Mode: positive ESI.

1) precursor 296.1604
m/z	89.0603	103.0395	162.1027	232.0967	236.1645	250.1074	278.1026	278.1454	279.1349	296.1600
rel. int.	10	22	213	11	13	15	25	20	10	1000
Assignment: Tentative composition C14H22N3O4+. This ion alone may not settle the call. RT 214 s.

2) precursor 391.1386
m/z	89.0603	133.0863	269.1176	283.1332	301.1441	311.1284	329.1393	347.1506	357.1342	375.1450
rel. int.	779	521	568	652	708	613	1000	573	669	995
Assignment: Composition C20H23O8+; not identified further. May be an in-source fragment. RT 304 s.

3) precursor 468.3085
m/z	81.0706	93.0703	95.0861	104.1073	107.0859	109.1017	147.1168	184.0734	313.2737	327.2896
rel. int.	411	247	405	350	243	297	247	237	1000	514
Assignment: Tentative composition C22H47NO7P+. RT 616 s.

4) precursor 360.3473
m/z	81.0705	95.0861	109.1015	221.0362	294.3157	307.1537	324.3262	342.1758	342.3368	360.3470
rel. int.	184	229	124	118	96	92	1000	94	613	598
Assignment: C21H46NO3+; most likely C21H45NO3 as [M+H]+. No structure assigned. RT 387 s.

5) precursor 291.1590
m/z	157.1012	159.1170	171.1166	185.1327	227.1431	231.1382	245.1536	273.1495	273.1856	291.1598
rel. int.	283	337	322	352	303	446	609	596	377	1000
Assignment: Level 3: related to the [M+H]+ ion of parthenolide, C=C1C(=O)OC2C1CCC(C)=CCCC1(C)OC21, with +C2H2O (+42.0106 Da). That gives C17H22O4 ([M+H]+). The link is tentative. RT 500 s.

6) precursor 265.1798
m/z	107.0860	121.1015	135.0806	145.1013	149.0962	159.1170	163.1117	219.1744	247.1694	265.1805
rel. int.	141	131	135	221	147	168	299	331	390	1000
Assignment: Level 3: related to the [M+H-H2O]+ ion of Walleminone, C=C1CC(O)C(O)C(C)C(=O)CC2C1CC2(C)C, with +CH2O (+30.0106 Da). Ion formula C16H25O3+. The link is tentative. RT 543 s.

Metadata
MS platform: Q Exactive
Preparation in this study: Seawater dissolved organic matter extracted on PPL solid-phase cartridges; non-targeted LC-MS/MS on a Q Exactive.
This injection: run type: pooled QC
Dataset: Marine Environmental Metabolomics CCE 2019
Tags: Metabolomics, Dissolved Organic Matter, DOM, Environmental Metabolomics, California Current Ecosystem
